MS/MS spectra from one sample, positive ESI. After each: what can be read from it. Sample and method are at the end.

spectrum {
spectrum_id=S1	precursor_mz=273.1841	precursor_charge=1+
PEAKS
| 273.1837 | 999 | precursor,
| 243.1740 | 508 | C17H23O+ (CH2O lost),
| 255.1739 | 414 | C18H23O+ (H2O lost),
| 227.1791 | 260 | C17H23+ (CH2O2 lost),
| 189.1273 | 134 | C13H17O+ (C5H8O lost),
| 187.1117 | 104 | C13H15O+ (C5H10O lost),
| 217.1221 | 90 | C14H17O2+ (C4H8 lost),
| 225.1635 | 80 | C17H21+ (CH4O2 lost),
| 215.1429 | 71 | C15H19O+ (C3H6O lost),
| 201.1637 | 56 | C15H21+ (C3H4O2 lost),
| 197.1324 | 41 | C15H17+ (C3H8O2 lost),
| 237.1637 | 36 | C18H21+ (2 H2O lost),
| 157.1012 | 36 | C12H13+ (C6H12O2 lost),
| 185.1323 | 34 | C14H17+ (C4H8O2 lost),
| 255.1384 | 31 |,
| 57.0700 | 30 | C4H9+,
| 213.1638 | 27 | C16H21+ (C2H4O2 lost),
| 171.1168 | 24 | C13H15+ (C5H10O2 lost),
| 213.1271 | 24 | C15H17O+ (C3H8O lost),
| 59.0492 | 19 |,
| 173.1326 | 19 |,
| 199.1117 | 19 |
}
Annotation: Composition C18H25O2+; not identified further. RT 18.7 min.

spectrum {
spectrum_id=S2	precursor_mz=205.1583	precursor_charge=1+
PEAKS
| 205.1586 | 999 | precursor,
| 187.1481 | 123 | C14H19+ (H2O lost),
| 121.1012 | 119 | C9H13+ (C5H8O lost),
| 135.0804 | 97 | C9H11O+ (C5H10 lost),
| 135.1168 | 80 | C10H15+ (C4H6O lost),
| 145.1011 | 74 | C11H13+ (C3H8O lost),
| 149.0960 | 72 | C10H13O+ (C4H8 lost),
| 147.1167 | 72 | C11H15+ (C3H6O lost),
| 159.1168 | 57 | C12H15+ (C2H6O lost),
| 107.0855 | 55 | C8H11+ (C6H10O lost),
| 95.0855 | 53 | C7H11+ (C7H10O lost),
| 109.1012 | 52 | C8H13+ (C6H8O lost),
| 149.1323 | 46 | C11H17+ (C3H4O lost),
| 161.1324 | 42 | C12H17+ (C2H4O lost),
| 163.1480 | 38 | C12H19+ (C2H2O lost),
| 163.1117 | 37 | C11H15O+ (C3H6 lost),
| 93.0699 | 28 | C7H9+ (C7H12O lost),
| 81.0699 | 26 | C6H9+ (C8H12O lost),
| 177.1640 | 26 | C13H21+ (CO lost),
| 119.0855 | 25 | C9H11+ (C5H10O lost),
| 111.0805 | 23 | C7H11O+ (C7H10 lost),
| 83.0855 | 22 | C6H11+ (C8H10O lost)
}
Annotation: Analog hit: b-Caryophyllene oxide | C=C1CCC2OC2(C)CCC2C1CC2(C)C | [M+H]+ | delta -16.0313 | -CH4. Likely C14H20O, observed as [M+H]+. The link is tentative. RT 18.7 min.

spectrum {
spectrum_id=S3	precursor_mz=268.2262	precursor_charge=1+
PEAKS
| 251.2000 | 999 | C16H27O2+ (NH3 lost),
| 233.1901 | 614 | C16H25O+ (H2O + NH3 lost),
| 57.0701 | 376 | C4H9+,
| 236.1732 | 293 |,
| 250.1887 | 266 |,
| 250.1673 | 254 |,
| 190.1668 | 251 |,
| 268.2269 | 242 | precursor,
| 250.0948 | 236 |,
| 180.1459 | 214 |,
| 141.1282 | 204 | C9H17O+ (C7H13NO lost),
| 136.8530 | 191 |,
| 151.1118 | 188 | C10H15O+ (C6H15NO lost),
| 100.1058 | 181 |,
| 91.0138 | 173 |
}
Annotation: Composition C16H30NO2+; not identified further. RT 18.7 min.

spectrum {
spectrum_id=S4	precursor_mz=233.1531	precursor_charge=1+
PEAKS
| 191.1430 | 999 | C13H19O+ (C2H2O lost),
| 113.0960 | 522 | C7H13O+ (C8H8O lost),
| 215.1792 | 252 |,
| 119.0855 | 240 | C9H11+ (C6H10O2 lost),
| 177.1273 | 227 | C12H17O+ (C3H4O lost),
| 95.0855 | 221 | C7H11+ (C8H10O2 lost),
| 233.1535 | 220 | precursor,
| 175.1481 | 174 | C13H19+ (C2H2O2 lost),
| 189.1637 | 118 | C14H21+ (CO2 lost),
| 173.1325 | 112 | C13H17+ (C2H4O2 lost),
| 159.1168 | 103 | C12H15+ (C3H6O2 lost),
| 133.1011 | 90 | C10H13+ (C5H8O2 lost),
| 121.1011 | 89 | C9H13+ (C6H8O2 lost),
| 109.1012 | 87 | C8H13+ (C7H8O2 lost),
| 187.1480 | 85 | C14H19+ (CH2O2 lost),
| 191.1792 | 84 |,
| 105.0699 | 82 | C8H9+ (C7H12O2 lost),
| 59.0493 | 81 | C3H7O+ (C12H14O lost),
| 163.1116 | 79 | C11H15O+ (C4H6O lost),
| 137.0961 | 73 | C9H13O+ (C6H8O lost),
| 161.1324 | 59 | C12H17+ (C3H4O2 lost),
| 123.0804 | 58 | C8H11O+ (C7H10O lost)
}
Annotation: Composition C15H21O2+; not identified further. RT 18.8 min.

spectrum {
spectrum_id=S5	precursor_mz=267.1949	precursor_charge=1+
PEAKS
| 143.0855 | 999 | C11H11+ (C5H16O3 lost),
| 235.1687 | 456 | C15H23O2+ (CH4O lost),
| 249.1845 | 303 | C16H25O2+ (H2O lost),
| 221.1322 | 285 |,
| 249.1272 | 285 |,
| 95.0855 | 247 | C7H11+ (C9H16O3 lost),
| 171.0804 | 228 |,
| 249.0912 | 174 |,
| 189.1637 | 174 | C14H21+ (C2H6O3 lost),
| 249.1627 | 170 |,
| 109.1013 | 163 | C8H13+ (C8H14O3 lost),
| 133.1011 | 151 | C10H13+ (C6H14O3 lost),
| 145.1010 | 146 | C11H13+ (C5H14O3 lost),
| 91.0541 | 134 | C7H7+ (C9H20O3 lost),
| 239.1790 | 131 |,
| 81.0698 | 130 | C6H9+ (C10H18O3 lost),
| 123.1167 | 125 | C9H15+ (C7H12O3 lost),
| 211.1477 | 125 |,
| 83.0854 | 124 | C6H11+ (C10H16O3 lost),
| 105.0697 | 121 | C8H9+ (C8H18O3 lost),
| 223.1479 | 117 |,
| 225.1267 | 116 |
}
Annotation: Composition C16H27O3+; not identified further. RT 18.8 min.

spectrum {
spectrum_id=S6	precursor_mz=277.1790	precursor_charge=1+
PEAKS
| 277.1789 | 999 | precursor,
| 235.1689 | 649 | C15H23O2+ (C2H2O lost),
| 259.1685 | 71 | C17H23O2+ (H2O lost),
| 57.0700 | 66 | C4H9+,
| 259.2050 | 61 |,
| 159.1168 | 60 | C12H15+ (C5H10O3 lost),
| 183.1169 | 50 | C14H15+ (C3H10O3 lost),
| 217.1584 | 41 | C15H21O+ (C2H4O2 lost),
| 109.1013 | 35 | C8H13+ (C9H12O3 lost),
| 95.0855 | 33 | C7H11+ (C10H14O3 lost),
| 121.1012 | 33 | C9H13+ (C8H12O3 lost),
| 173.1321 | 31 | C13H17+ (C4H8O3 lost),
| 231.1744 | 30 | C16H23O+ (CH2O2 lost),
| 107.0854 | 29 | C8H11+ (C9H14O3 lost),
| 159.0804 | 28 | C11H11O+ (C6H14O2 lost),
| 119.0854 | 27 | C9H11+ (C8H14O3 lost),
| 135.1168 | 27 | C10H15+ (C7H10O3 lost),
| 161.1322 | 27 | C12H17+ (C5H8O3 lost),
| 147.1168 | 26 | C11H15+ (C6H10O3 lost),
| 189.0733 | 26 |,
| 177.0907 | 26 |,
| 69.0699 | 24 |
}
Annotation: Composition C17H25O3+; not identified further. RT 18.8 min.

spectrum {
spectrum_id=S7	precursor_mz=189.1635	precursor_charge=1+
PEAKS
| 189.1637 | 999 | precursor,
| 133.1011 | 225 | C10H13+ (C4H8 lost),
| 147.1167 | 175 | C11H15+ (C3H6 lost),
| 119.0854 | 164 | C9H11+ (C5H10 lost),
| 161.1323 | 94 | C12H17+ (C2H4 lost),
| 95.0855 | 77 | C7H11+ (C7H10 lost),
| 145.1011 | 76 | C11H13+ (C3H8 lost),
| 115.0390 | 71 |,
| 143.0856 | 71 |,
| 105.0698 | 69 | C8H9+ (C6H12 lost),
| 171.1166 | 59 |,
| 161.0961 | 57 |,
| 107.0855 | 53 | C8H11+ (C6H10 lost),
| 147.0806 | 46 |,
| 81.0699 | 46 | C6H9+ (C8H12 lost),
| 93.0699 | 32 | C7H9+ (C7H12 lost),
| 171.0802 | 28 |,
| 87.0440 | 27 |,
| 91.0542 | 27 | C7H7+ (C7H14 lost),
| 109.1011 | 26 | C8H13+ (C6H8 lost),
| 121.1011 | 21 | C9H13+ (C5H8 lost),
| 57.0700 | 20 | C4H9+ (C10H12 lost)
}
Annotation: Composition C14H21+; not identified further. RT 18.9 min.

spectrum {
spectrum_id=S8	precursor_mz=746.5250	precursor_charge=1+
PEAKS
| 131.0702 | 999 | C6H11O3+,
| 59.0493 | 918 | C3H7O+,
| 103.0753 | 183 | C5H11O2+,
| 117.0909 | 166 | C6H13O2+,
| 57.0336 | 40 | C3H5O+,
| 175.1329 | 37 |,
| 73.0284 | 31 |
}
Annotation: Likely formula C36H72O14 ([M+NH4]+, ion C36H76NO14+). RT 18.9 min.
Structure candidates for C36H72O14 [M+NH4]+, most likely first: CC(O)COC(C)COC(C)COC(C)COC(C)COC(C)COC(C)COC(C)COC(C)COC(C)COC(C)COCCC(=O)O: 16% | none of these: 84%

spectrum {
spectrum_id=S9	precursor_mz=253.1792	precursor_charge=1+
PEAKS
| 69.0335 | 999 | C4H5O+ (C11H20O2 lost),
| 81.0699 | 377 | C6H9+ (C9H16O3 lost),
| 95.0856 | 232 | C7H11+ (C8H14O3 lost),
| 235.1688 | 230 | C15H23O2+ (H2O lost),
| 253.1788 | 188 | precursor,
| 221.1168 | 184 |,
| 109.1012 | 183 | C8H13+ (C7H12O3 lost),
| 197.1322 | 182 |,
| 235.1479 | 142 |,
| 189.1643 | 140 | C14H21+ (CH2O2 + H2O lost),
| 123.1168 | 136 | C9H15+ (C6H10O3 lost),
| 133.1010 | 131 | C10H13+ (C5H12O3 lost),
| 119.0856 | 130 | C9H11+ (C6H14O3 lost),
| 147.1166 | 130 | C11H15+ (C4H10O3 lost),
| 107.0856 | 127 | C8H11+ (C7H14O3 lost),
| 69.0699 | 127 | C5H9+ (C10H16O3 lost),
| 183.1167 | 126 | C14H15+ (CH10O3 lost),
| 175.1480 | 119 | C13H19+ (C2H6O3 lost),
| 98.9841 | 119 |,
| 207.1740 | 116 | C14H23O+ (CH2O2 lost),
| 211.1477 | 107 |,
| 203.1790 | 101 |
}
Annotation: Composition C15H25O3+; not identified further. RT 18.9 min.

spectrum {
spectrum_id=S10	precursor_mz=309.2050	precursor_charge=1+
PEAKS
| 193.1223 | 999 | C12H17O2+ (C6H12O2 lost),
| 115.0389 | 699 | C5H7O3+ (C13H22O lost),
| 221.1169 | 474 | C13H17O3+ (C5H12O lost),
| 249.1844 | 374 | C16H25O2+ (C2H4O2 lost),
| 57.0701 | 327 | C4H9+,
| 309.2039 | 314 | precursor,
| 165.0546 | 307 | C9H9O3+ (C9H20O lost),
| 179.1065 | 299 | C11H15O2+ (C7H14O2 lost),
| 281.2105 | 293 | C17H29O3+ (CO lost),
| 277.1789 | 257 | C17H25O3+ (CH4O lost),
| 175.1116 | 253 | C12H15O+ (C6H14O3 lost),
| 83.0855 | 217 | C6H11+,
| 137.0597 | 211 | C8H9O2+ (C10H20O2 lost),
| 197.0805 | 197 | C10H13O4+ (C8H16 lost),
| 133.1013 | 154 | C10H13+ (C8H16O4 lost),
| 253.1433 | 146 | C14H21O4+ (C4H8 lost),
| 225.1483 | 142 | C13H21O3+ (C5H8O lost),
| 291.1948 | 137 | C18H27O3+ (H2O lost),
| 85.0285 | 122 | C4H5O2+,
| 95.0855 | 121 | C7H11+,
| 291.1744 | 114 |,
| 109.1013 | 113 | C8H13+
}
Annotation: Composition C18H29O4+; not identified further. RT 19.0 min.

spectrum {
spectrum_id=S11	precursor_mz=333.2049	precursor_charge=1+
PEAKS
| 333.2040 | 999 | precursor,
| 315.1948 | 161 | C20H27O3+ (H2O lost),
| 315.2306 | 134 |,
| 109.1012 | 127 | C8H13+,
| 287.1992 | 105 | C19H27O2+ (CH2O2 lost),
| 95.0855 | 95 | C7H11+,
| 62.9819 | 80 |,
| 119.0856 | 79 | C9H11+,
| 81.0700 | 73 | C6H9+,
| 123.1169 | 71 | C9H15+,
| 121.1013 | 68 | C9H13+,
| 147.1170 | 68 | C11H15+ (C9H14O4 lost),
| 269.1904 | 67 | C19H25O+ (CH2O2 + H2O lost),
| 135.1168 | 63 | C10H15+ (C10H14O4 lost),
| 297.2212 | 63 |,
| 149.1326 | 62 | C11H17+ (C9H12O4 lost),
| 133.1012 | 60 | C10H13+,
| 107.0856 | 58 | C8H11+,
| 273.1847 | 56 | C18H25O2+ (C2H4O2 lost),
| 175.1485 | 53 | C13H19+ (C7H10O4 lost),
| 105.0701 | 52 | C8H9+,
| 273.2213 | 52 |
}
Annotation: Composition C20H29O4+; not identified further. RT 19.0 min.
Structure candidates for C20H28O4 [M+H]+, most likely first: Gibberellin A12, C=C1CC23CC1CCC2C1(C)CCCC(C)(C(=O)O)C1C3C(=O)O: 7% | COC12CCC3(C)C(CCC4C5(C)CCCC43OC5=O)(C1)C(=O)C2: 6% | pinusolidic acid, C=C1CCC2C(C)(C(=O)O)CCCC2(C)C1CCC1=CCOC1=O: 4% | none of these: 83%

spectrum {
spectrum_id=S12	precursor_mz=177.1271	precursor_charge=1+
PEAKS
| 177.1272 | 999 | precursor,
| 121.1011 | 127 | C9H13+ (C3H4O lost),
| 59.0492 | 104 | C3H7O+ (C9H10 lost),
| 159.1167 | 95 | C12H15+ (H2O lost),
| 107.0854 | 81 | C8H11+ (C4H6O lost),
| 135.1167 | 59 | C10H15+ (C2H2O lost),
| 95.0854 | 54 | C7H11+ (C5H6O lost),
| 149.0959 | 39 | C10H13O+ (C2H4 lost),
| 131.0853 | 39 | C10H11+ (C2H6O lost),
| 159.0802 | 37 |,
| 81.0697 | 35 | C6H9+ (C6H8O lost),
| 93.0699 | 28 | C7H9+ (C5H8O lost),
| 149.1321 | 25 | C11H17+ (CO lost),
| 149.0236 | 23 |,
| 91.0543 | 23 | C7H7+ (C5H10O lost),
| 117.0697 | 20 | C9H9+ (C3H8O lost),
| 119.0855 | 19 | C9H11+ (C3H6O lost),
| 135.0804 | 15 | C9H11O+ (C3H6 lost),
| 83.0856 | 14 | C6H11+ (C6H6O lost),
| 69.0698 | 13 | C5H9+ (C7H8O lost),
| 133.1010 | 13 | C10H13+ (C2H4O lost),
| 121.0646 | 13 | C8H9O+ (C4H8 lost)
}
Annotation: Composition C12H17O+; not identified further. RT 19.1 min.

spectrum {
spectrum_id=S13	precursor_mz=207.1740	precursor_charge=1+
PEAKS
| 207.1742 | 999 | precursor,
| 189.1637 | 242 | C14H21+ (H2O lost),
| 123.0804 | 226 | C8H11O+ (C6H12 lost),
| 133.1012 | 155 | C10H13+ (C4H10O lost),
| 147.1168 | 149 | C11H15+ (C3H8O lost),
| 95.0855 | 88 | C7H11+ (C7H12O lost),
| 161.1323 | 83 | C12H17+ (C2H6O lost),
| 149.1325 | 81 | C11H17+ (C3H6O lost),
| 109.1012 | 76 | C8H13+ (C6H10O lost),
| 107.0855 | 72 | C8H11+ (C6H12O lost),
| 83.0491 | 69 | C5H7O+ (C9H16 lost),
| 81.0698 | 64 | C6H9+ (C8H14O lost),
| 119.0854 | 64 | C9H11+ (C5H12O lost),
| 151.1115 | 63 | C10H15O+ (C4H8 lost),
| 123.1167 | 50 | C9H15+ (C5H8O lost),
| 165.1274 | 50 | C11H17O+ (C3H6 lost),
| 189.1276 | 47 |,
| 121.1011 | 45 | C9H13+ (C5H10O lost),
| 105.0699 | 43 | C8H9+ (C6H14O lost),
| 163.1481 | 37 | C12H19+ (C2H4O lost),
| 137.1325 | 34 | C10H17+ (C4H6O lost),
| 137.0960 | 33 | C9H13O+ (C5H10 lost)
}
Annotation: Composition C14H23O+; not identified further. RT 19.1 min.

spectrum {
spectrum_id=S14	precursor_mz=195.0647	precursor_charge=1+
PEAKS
| 163.0389 | 999 | C9H7O3+ (CH4O lost),
| 163.0753 | 125 |,
| 177.0909 | 69 |,
| 89.0597 | 67 |,
| 135.1167 | 39 |
}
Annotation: Likely formula C10H10O4 ([M+H]+, ion C10H11O4+). RT 19.1 min.
Structure candidates for C10H10O4 [M+H]+, most likely first: Dimethyl phthalate, COC(=O)c1ccccc1C(=O)OC: 30% | none of these: 70%

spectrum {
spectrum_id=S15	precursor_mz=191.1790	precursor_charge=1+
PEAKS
| 191.1792 | 999 | precursor,
| 135.1167 | 392 | C10H15+ (C4H8 lost),
| 121.1011 | 381 | C9H13+ (C5H10 lost),
| 95.0855 | 365 | C7H11+ (C7H12 lost),
| 109.1012 | 237 | C8H13+ (C6H10 lost),
| 107.0854 | 177 | C8H11+ (C6H12 lost),
| 149.1325 | 141 | C11H17+ (C3H6 lost),
| 83.0855 | 79 | C6H11+ (C8H12 lost),
| 81.0699 | 79 | C6H9+ (C8H14 lost),
| 69.0700 | 77 | C5H9+ (C9H14 lost),
| 97.1012 | 75 | C7H13+ (C7H10 lost),
| 145.1010 | 60 |,
| 93.0699 | 58 | C7H9+ (C7H14 lost),
| 173.1322 | 50 |,
| 173.0960 | 44 |,
| 161.1328 | 41 | C12H17+ (C2H6 lost),
| 123.1167 | 40 | C9H15+ (C5H8 lost),
| 133.1010 | 34 | C10H13+ (C4H10 lost),
| 163.1481 | 31 | C12H19+ (C2H4 lost),
| 131.0855 | 29 |,
| 149.0960 | 28 |,
| 159.1167 | 27 |
}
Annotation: Composition C14H23+; not identified further. RT 19.2 min.

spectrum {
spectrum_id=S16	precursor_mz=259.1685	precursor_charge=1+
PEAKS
| 259.1685 | 999 | precursor,
| 241.1583 | 450 | C17H21O+ (H2O lost),
| 129.0181 | 162 |,
| 129.0545 | 90 |,
| 215.0398 | 82 |,
| 147.0649 | 70 |,
| 241.1947 | 60 |,
| 213.1634 | 53 | C16H21+ (CH2O2 lost),
| 111.0440 | 51 | C6H7O2+ (C11H16 lost),
| 245.0501 | 50 |,
| 199.1478 | 48 | C15H19+ (C2H4O2 lost),
| 57.0700 | 48 | C4H9+,
| 101.0597 | 41 | C5H9O2+ (C12H14 lost),
| 175.0863 | 37 |,
| 173.1323 | 31 | C13H17+ (C4H6O2 lost),
| 201.1637 | 29 | C15H21+ (C2H2O2 lost),
| 231.1742 | 29 | C16H23O+ (CO lost),
| 185.1327 | 29 | C14H17+ (C3H6O2 lost),
| 145.1010 | 26 | C11H13+ (C6H10O2 lost),
| 171.1166 | 25 | C13H15+ (C4H8O2 lost),
| 121.1010 | 25 | C9H13+ (C8H10O2 lost),
| 159.1166 | 24 | C12H15+ (C5H8O2 lost)
}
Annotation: Composition C17H23O2+; not identified further. RT 19.2 min.

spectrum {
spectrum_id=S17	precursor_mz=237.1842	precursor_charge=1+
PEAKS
| 237.1844 | 999 | precursor,
| 177.1635 | 613 | C13H21+ (C2H4O2 lost),
| 191.1794 | 562 | C14H23+ (CH2O2 lost),
| 219.1743 | 550 | C15H23O+ (H2O lost),
| 95.0855 | 492 | C7H11+ (C8H14O2 lost),
| 135.1167 | 453 | C10H15+ (C5H10O2 lost),
| 109.1012 | 397 | C8H13+ (C7H12O2 lost),
| 121.1012 | 362 | C9H13+ (C6H12O2 lost),
| 201.1640 | 304 | C15H21+ (2 H2O lost),
| 107.0854 | 269 | C8H11+ (C7H14O2 lost),
| 81.0699 | 262 | C6H9+ (C9H16O2 lost),
| 195.1168 | 245 |,
| 209.1322 | 240 |,
| 159.1165 | 228 | C12H15+ (C3H10O2 lost),
| 181.1220 | 227 | C11H17O2+ (C4H8 lost),
| 123.1166 | 222 | C9H15+ (C6H10O2 lost),
| 69.0699 | 212 | C5H9+ (C10H16O2 lost),
| 149.1323 | 206 | C11H17+ (C4H8O2 lost),
| 163.1482 | 195 | C12H19+ (C3H6O2 lost),
| 83.0855 | 186 | C6H11+ (C9H14O2 lost),
| 177.1275 | 148 | C12H17O+ (C3H8O lost),
| 219.1377 | 144 |
}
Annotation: Composition C15H25O2+; not identified further. RT 19.2 min.

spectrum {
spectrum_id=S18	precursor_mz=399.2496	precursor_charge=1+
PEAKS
| 57.0700 | 999 | C4H9+,
| 101.0961 | 859 | C6H13O+,
| 199.0729 | 773 | C6H16O5P+,
| 83.0855 | 464 | C6H11+,
| 55.0544 | 289 | C4H7+,
| 143.0103 | 263 | C2H8O5P+,
| 399.2491 | 228 | precursor,
| 98.9841 | 152 | H4O4P+,
| 59.0493 | 93 | C3H7O+,
| 299.1611 | 81 | C12H28O6P+ (C6H12O lost),
| 124.9998 | 66 | C2H6O4P+,
| 381.2429 | 31 |
}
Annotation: Putatively Tri(butoxyethyl)phosphate (C18H39O7P, [M+H]+): O(CCCC)CCOP(=O)(OCCOCCCC)OCCOCCCC. RT 19.3 min.

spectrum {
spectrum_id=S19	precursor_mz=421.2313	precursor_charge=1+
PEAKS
| 421.2321 | 999 | precursor,
| 321.1432 | 733 | C12H27NaO6P+ (C6H12O lost),
| 146.9817 | 647 | C2H5NaO4P+,
| 221.0547 | 231 | C6H15NaO5P+,
| 203.0443 | 160 | C6H13NaO4P+,
| 141.0885 | 25 |
}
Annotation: Likely formula C18H39O7P ([M+Na]+, ion C18H39NaO7P+). Class: Organic phosphoric acids and derivatives. RT 19.3 min.
Structure candidates for C18H39O7P [M+Na]+, most likely first: Tri(butoxyethyl)phosphate, CCCCOCCOP(=O)(OCCOCCCC)OCCOCCCC: 17% | none of these: 83%

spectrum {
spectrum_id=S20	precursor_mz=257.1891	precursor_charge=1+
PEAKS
| 257.1899 | 999 | precursor,
| 229.1949 | 545 | C17H25+ (CO lost),
| 201.1275 | 106 | C14H17O+ (C4H8 lost),
| 215.1431 | 79 | C15H19O+ (C3H6 lost),
| 239.1792 | 79 | C18H23+ (H2O lost),
| 187.1117 | 74 | C13H15O+ (C5H10 lost),
| 239.1426 | 66 |,
| 197.1328 | 59 | C15H17+ (C3H8O lost),
| 109.1012 | 52 | C8H13+ (C10H12O lost),
| 211.1485 | 52 | C16H19+ (C2H6O lost),
| 183.1171 | 45 | C14H15+ (C4H10O lost),
| 95.0855 | 41 | C7H11+ (C11H14O lost),
| 173.1324 | 40 | C13H17+ (C5H8O lost),
| 57.0700 | 40 | C4H9+,
| 157.1010 | 37 | C12H13+ (C6H12O lost),
| 171.1166 | 37 | C13H15+ (C5H10O lost),
| 159.1166 | 35 | C12H15+ (C6H10O lost),
| 199.1483 | 33 | C15H19+ (C3H6O lost),
| 213.1634 | 32 | C16H21+ (C2H4O lost),
| 123.1168 | 30 | C9H15+ (C9H10O lost),
| 145.1012 | 30 | C11H13+ (C7H12O lost),
| 83.0855 | 30 | C6H11+ (C12H14O lost)
}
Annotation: Composition C18H25O+; not identified further. RT 19.3 min.

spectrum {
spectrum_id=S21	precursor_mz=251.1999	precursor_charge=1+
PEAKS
| 191.1794 | 999 | C14H23+ (C2H4O2 lost),
| 251.2002 | 571 | precursor,
| 195.1146 | 511 |,
| 233.1897 | 432 | C16H25O+ (H2O lost),
| 95.0856 | 291 | C7H11+ (C9H16O2 lost),
| 109.1012 | 234 | C8H13+ (C8H14O2 lost),
| 123.1168 | 202 | C9H15+ (C7H12O2 lost),
| 135.1168 | 182 | C10H15+ (C6H12O2 lost),
| 223.1460 | 179 |,
| 215.1791 | 168 | C16H23+ (2 H2O lost),
| 121.1011 | 153 | C9H13+ (C7H14O2 lost),
| 81.0698 | 146 | C6H9+ (C10H18O2 lost),
| 233.1534 | 139 |,
| 137.1326 | 132 | C10H17+ (C6H10O2 lost),
| 205.1947 | 129 | C15H25+ (CH2O2 lost),
| 223.0753 | 127 |,
| 149.1324 | 122 | C11H17+ (C5H10O2 lost),
| 107.0854 | 116 | C8H11+ (C8H16O2 lost),
| 189.1635 | 113 | C14H21+ (C2H6O2 lost),
| 195.0807 | 100 |,
| 167.0854 | 98 |,
| 69.0700 | 98 | C5H9+ (C11H18O2 lost)
}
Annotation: Likely formula C16H26O2 ([M+H]+, ion C16H27O2+). RT 19.4 min.
Structure candidates for C16H26O2 [M+H]+, most likely first: Sclareolide, CC1(C)CCCC2(C)C1CCC1(C)OC(=O)CC12: 35% | CC1CCC2=C(CCCC2(C)C)C1(C)CC(=O)O: 6% | CC1CCC2C(C)(C)CCCC23OC(=O)CC13C: 5% | CC1CCC2C(C)(C)CCCC23CC(=O)OC13C: 5% | CC1CC2C(C)(C)CCCC2(C)C2CC(=O)OC12: 4% | none of these: 45%

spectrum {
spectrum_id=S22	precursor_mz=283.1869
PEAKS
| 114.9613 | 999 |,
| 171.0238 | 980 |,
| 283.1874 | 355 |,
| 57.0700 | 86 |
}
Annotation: No confident match or formula. RT 19.5 min.

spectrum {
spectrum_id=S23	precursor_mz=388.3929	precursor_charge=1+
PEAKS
| 388.3929 | 999 | precursor,
| 296.3304 | 195 | C20H42N+ (C7H8 lost),
| 91.0542 | 185 | C7H7+,
| 58.0653 | 56 | C3H8N+
}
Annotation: [M]+ of C27H50N: N-Benzyldimethylstearyl ammonium, CCCCCCCCCCCCCCCCCC[N+](C)(C)Cc1ccccc1, or an isomer much like it. Class: Benzene and substituted derivatives. RT 19.6 min.
Structure candidates for C27H50N [M]+, most likely first: N-Benzyldimethylstearyl ammonium, CCCCCCCCCCCCCCCCCC[N+](C)(C)Cc1ccccc1: 97% | none of these: 3%

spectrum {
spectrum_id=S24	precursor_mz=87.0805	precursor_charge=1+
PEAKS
| 55.0544 | 999 | C4H7+ (CH4O lost),
| 87.0804 | 551 | precursor,
| 69.0699 | 186 | C5H9+ (H2O lost),
| 59.0492 | 39 |,
| 60.0690 | 31 |,
| 55.0180 | 31 |
}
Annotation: Likely formula C5H10O ([M+H]+, ion C5H11O+). Class: Organooxygen compounds. RT 19.8 min.
Structure candidates for C5H10O [M+H]+, most likely first: Pentanal, CCCCC=O: 6% | 2-Pentanone, CCCC(C)=O: 5% | Isovaleraldehyde, CC(C)CC=O: 5% | none of these: 84%

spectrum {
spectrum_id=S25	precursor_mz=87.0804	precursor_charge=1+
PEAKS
| 55.0544 | 999 | C4H7+ (CH4O lost),
| 87.0804 | 565 | precursor,
| 69.0699 | 106 | C5H9+ (H2O lost),
| 59.0494 | 37 |
}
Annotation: Likely formula C5H10O ([M+H]+, ion C5H11O+). Class: Organooxygen compounds. RT 20.4 min.
Structure candidates for C5H10O [M+H]+, most likely first: Pentanal, CCCCC=O: 6% | 2-Pentanone, CCCC(C)=O: 5% | Isovaleraldehyde, CC(C)CC=O: 5% | none of these: 84%

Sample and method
Mass spectrometer: Q Exactive HF
Run details: method: LC-HRMS Q Exactive HF, positive mode; material: river surface water; extract: solid-phase extraction (HLB disk), acetonitrile/water 10:90; setting: river, Luxembourg monitoring
Title: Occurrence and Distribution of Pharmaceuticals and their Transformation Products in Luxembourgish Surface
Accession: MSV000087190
